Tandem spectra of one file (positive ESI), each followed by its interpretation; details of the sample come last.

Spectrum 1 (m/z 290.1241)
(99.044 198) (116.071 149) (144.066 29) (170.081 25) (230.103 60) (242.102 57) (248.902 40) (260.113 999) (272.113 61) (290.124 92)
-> Ion formula probably C12H20NO7+. Estimated probability 0.51. Observed at 311 s.

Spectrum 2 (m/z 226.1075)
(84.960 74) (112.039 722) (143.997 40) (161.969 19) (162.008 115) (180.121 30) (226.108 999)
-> Ion formula C11H16NO4+; adduct and structure open. Another ion of the same compound would help confirm this. Estimated probability 0.97. Observed at 314 s.

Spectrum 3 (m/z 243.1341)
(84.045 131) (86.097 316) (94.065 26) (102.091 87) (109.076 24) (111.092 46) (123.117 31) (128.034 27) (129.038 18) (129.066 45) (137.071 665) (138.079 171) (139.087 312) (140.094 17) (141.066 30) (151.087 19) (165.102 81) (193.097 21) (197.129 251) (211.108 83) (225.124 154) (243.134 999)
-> C11H19N2O4+; most likely C11H18N2O4 as [M+H]+. No structure assigned. Estimated probability 0.85. Observed at 317 s.

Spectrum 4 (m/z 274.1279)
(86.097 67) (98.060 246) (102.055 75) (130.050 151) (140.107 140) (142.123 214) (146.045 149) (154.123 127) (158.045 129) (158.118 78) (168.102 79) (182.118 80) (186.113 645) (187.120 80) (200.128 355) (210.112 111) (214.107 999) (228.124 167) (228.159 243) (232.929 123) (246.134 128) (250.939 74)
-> C12H20NO6+; most likely C12H19NO6 as [M+H]+. No structure assigned. Class: Carboxylic acids and derivatives. Estimated probability 0.96. Observed at 322 s.

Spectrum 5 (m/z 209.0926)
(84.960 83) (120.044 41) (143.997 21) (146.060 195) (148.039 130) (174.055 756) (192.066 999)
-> Ion formula C10H13N2O3+; adduct and structure open. Estimated probability 1.00. Observed at 322 s.

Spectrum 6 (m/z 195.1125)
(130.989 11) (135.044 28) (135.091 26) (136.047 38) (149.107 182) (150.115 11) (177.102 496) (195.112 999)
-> C10H15N2O2+; most likely C10H14N2O2 as [M+H]+. No structure assigned. Estimated probability 0.93. Observed at 324 s.
Possible structures for C10H14N2O2 [M+H]+ (probability): Cc1nc(C)c(CCC(=O)O)nc1C (in silico): 14% | not listed: 86%

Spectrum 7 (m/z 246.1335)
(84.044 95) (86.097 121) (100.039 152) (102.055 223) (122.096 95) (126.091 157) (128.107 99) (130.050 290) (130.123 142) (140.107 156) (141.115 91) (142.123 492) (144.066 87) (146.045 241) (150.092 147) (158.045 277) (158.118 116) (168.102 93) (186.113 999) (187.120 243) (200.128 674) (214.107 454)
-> Ion formula C11H20NO5+; adduct and structure open. Estimated probability 1.00. Observed at 325 s.

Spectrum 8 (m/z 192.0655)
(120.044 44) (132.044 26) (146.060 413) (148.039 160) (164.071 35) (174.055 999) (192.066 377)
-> Ion formula C10H10NO3+; adduct and structure open. Estimated probability 1.00. Observed at 326 s.

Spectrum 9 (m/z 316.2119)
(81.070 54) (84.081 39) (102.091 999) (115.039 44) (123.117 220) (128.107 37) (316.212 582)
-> C16H30NO5+; most likely C16H29NO5 as [M+H]+. No structure assigned. Class: Fatty Acyls. Estimated probability 0.91. Observed at 332 s.
Possible structures for C16H29NO5 [M+H]+ (probability): COC(=O)CCC(=O)OCCN1C(C)(C)CC(O)CC1(C)C: 11% | CC1(C)CC(OC(=O)CCCC(=O)O)CC(C)(C)N1CCO (in silico): 3% | COC(=O)CCC(=O)OC1CC(C)(C)N(CCO)C(C)(C)C1 (in silico): 3% | not listed: 83%

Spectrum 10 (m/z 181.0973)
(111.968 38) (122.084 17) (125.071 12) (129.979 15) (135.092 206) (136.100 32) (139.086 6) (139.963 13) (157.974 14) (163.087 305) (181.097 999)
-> Ion formula C9H13N2O2+; adduct and structure open. Estimated probability 1.00. Observed at 333 s.

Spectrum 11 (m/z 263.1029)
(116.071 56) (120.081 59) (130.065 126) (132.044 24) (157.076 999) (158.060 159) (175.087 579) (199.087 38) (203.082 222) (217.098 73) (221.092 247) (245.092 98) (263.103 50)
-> C13H15N2O4+; most likely C13H14N2O4 as [M+H]+. No structure assigned. Class: Indoles and derivatives. Estimated probability 0.99. Observed at 336 s.
Possible structures for C13H14N2O4 [M+H]+ (probability): CC(=O)N1C(C(=O)O)CC2(O)c3ccccc3NC12: 40% | 2-acetamido-3-(2-oxo-1,3-dihydroindol-3-yl)propanoic acid, CC(=O)NC(CC1C(=O)Nc2ccccc21)C(=O)O: 16% | not listed: 44%

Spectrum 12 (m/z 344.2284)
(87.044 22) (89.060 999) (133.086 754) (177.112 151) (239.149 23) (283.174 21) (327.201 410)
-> [M+NH4]+ of C14H30O8: heptaethylene glycol, OCCOCCOCCOCCOCCOCCOCCO. Class: Organooxygen compounds. Estimated probability 0.96. Observed at 337 s.
Possible structures for C14H30O8 [M+NH4]+ (probability): heptaethylene glycol, OCCOCCOCCOCCOCCOCCOCCO: 96% | not listed: 4%

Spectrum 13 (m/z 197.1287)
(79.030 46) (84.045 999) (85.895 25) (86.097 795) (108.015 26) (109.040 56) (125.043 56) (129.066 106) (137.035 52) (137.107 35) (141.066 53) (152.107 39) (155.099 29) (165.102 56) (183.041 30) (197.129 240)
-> Ion formula C10H17N2O2+; adduct and structure open. Class: Carboxylic acids and derivatives. Possibly formed in the source. Estimated probability 0.93. Observed at 340 s.

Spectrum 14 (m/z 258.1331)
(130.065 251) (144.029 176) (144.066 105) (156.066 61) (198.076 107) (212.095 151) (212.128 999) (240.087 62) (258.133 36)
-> C12H20NO5+; most likely C12H19NO5 as [M+H]+. No structure assigned. Class: Carboxylic acids and derivatives. Estimated probability 0.95. Observed at 342 s.
Possible structures for C12H19NO5 [M+H]+ (probability): COC(=O)C1CC(=O)N(C(CC(C)C)C(=O)O)C1: 11% | CCC(C)C(C(=O)O)N1CC(C(=O)OC)CC1=O: 6% | not listed: 83%

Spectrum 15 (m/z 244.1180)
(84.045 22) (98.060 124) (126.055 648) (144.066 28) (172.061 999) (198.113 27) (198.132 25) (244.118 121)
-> Ion formula C11H18NO5+; adduct and structure open. Estimated probability 1.00. Observed at 345 s.

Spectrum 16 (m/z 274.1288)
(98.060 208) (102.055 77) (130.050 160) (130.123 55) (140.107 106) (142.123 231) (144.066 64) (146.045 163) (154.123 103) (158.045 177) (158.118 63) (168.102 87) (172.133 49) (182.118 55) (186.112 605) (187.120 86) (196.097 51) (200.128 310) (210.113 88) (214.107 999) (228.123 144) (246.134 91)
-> Ion formula C12H20NO6+; adduct and structure open. Class: Carboxylic acids and derivatives. Estimated probability 1.00. Observed at 347 s.

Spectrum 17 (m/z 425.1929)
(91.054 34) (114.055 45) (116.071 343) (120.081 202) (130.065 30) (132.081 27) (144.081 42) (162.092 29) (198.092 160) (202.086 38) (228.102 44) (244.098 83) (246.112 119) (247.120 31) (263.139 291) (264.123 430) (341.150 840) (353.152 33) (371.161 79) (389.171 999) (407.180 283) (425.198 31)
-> C20H29N2O8+; most likely C20H28N2O8 as [M+H]+. No structure assigned. Estimated probability 0.94. Observed at 349 s.
Possible structures for C20H28N2O8 [M+H]+ (probability): O=C(CNC(Cc1ccccc1)C(=O)N1CCCC1C(=O)O)C(O)C(O)C(O)CO (in silico): 13% | O=C(O)C1CCCN1C(=O)C(Cc1ccccc1)NCC1(O)OC(CO)C(O)C1O (in silico): 4% | not listed: 83%

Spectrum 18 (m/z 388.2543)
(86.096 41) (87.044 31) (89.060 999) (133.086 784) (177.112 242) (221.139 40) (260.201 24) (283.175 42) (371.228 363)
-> [M+NH4]+ of C16H34O9: Octaethylene glycol, OCCOCCOCCOCCOCCOCCOCCOCCO. Class: Organooxygen compounds. Estimated probability 0.91. Observed at 363 s.
Possible structures for C16H34O9 [M+NH4]+ (probability): Octaethylene glycol, OCCOCCOCCOCCOCCOCCOCCOCCO: 91% | not listed: 9%

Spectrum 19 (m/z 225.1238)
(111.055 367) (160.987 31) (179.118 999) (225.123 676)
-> C11H17N2O3+; most likely C11H16N2O3 as [M+H]+. No structure assigned. Class: Carboxylic acids and derivatives. Estimated probability 0.73. Observed at 378 s.

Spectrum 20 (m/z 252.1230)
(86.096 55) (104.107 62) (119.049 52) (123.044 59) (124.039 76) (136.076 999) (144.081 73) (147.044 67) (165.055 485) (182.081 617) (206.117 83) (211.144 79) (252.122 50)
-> Putatively Tyr-C4:0 (C13H17NO4, [M+H]+): CCCC(=O)NC(Cc1ccc(O)cc1)C(=O)O. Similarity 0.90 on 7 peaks. Observed at 382 s.

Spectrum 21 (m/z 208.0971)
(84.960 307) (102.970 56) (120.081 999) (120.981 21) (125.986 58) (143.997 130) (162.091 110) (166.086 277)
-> N-acetylphenylalanine, C11H13NO3, [M+H]+, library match (level 2). SMILES CC(=O)NC(Cc1ccccc1)C(=O)O. (Organic acids and derivatives > Carboxylic acids and derivatives). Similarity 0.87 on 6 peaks. Observed at 391 s.

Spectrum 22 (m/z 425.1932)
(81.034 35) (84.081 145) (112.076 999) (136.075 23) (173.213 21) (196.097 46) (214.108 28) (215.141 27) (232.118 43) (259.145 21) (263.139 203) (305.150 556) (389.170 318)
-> C20H29N2O8+; most likely C20H28N2O8 as [M+H]+. No structure assigned. Estimated probability 0.96. Observed at 409 s.

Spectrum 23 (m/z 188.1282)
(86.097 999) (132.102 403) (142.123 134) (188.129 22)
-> C9H18NO3+; most likely C9H17NO3 as [M+H]+. No structure assigned. Class: Carboxylic acids and derivatives. Estimated probability 0.98. Observed at 409 s.
Possible structures for C9H17NO3 [M+H]+ (probability): 4-methyl-2-(propanoylamino)pentanoic acid, CCC(=O)NC(CC(C)C)C(=O)O: 22% | not listed: 78%

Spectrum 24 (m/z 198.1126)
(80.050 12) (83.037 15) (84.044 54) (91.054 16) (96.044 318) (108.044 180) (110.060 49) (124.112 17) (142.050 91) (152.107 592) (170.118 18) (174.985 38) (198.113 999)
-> Ion formula C10H16NO3+; adduct and structure open. Class: Carboxylic acids and derivatives. Estimated probability 0.99. Observed at 411 s.

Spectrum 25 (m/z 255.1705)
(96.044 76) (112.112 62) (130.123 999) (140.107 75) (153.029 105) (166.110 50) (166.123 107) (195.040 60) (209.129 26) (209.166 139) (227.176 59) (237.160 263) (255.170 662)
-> C13H23N2O3+; most likely C13H22N2O3 as [M+H]+. No structure assigned. Class: Carboxylic acids and derivatives. Estimated probability 0.76. Observed at 416 s.

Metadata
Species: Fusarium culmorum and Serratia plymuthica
Mass spectrometer: Q-Exactive
Preparation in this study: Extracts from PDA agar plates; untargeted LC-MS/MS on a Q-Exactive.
Medium: PDA agar
Treatment: co-culture interaction zone
Project: Fusarium - Serratia Interaction
Accession: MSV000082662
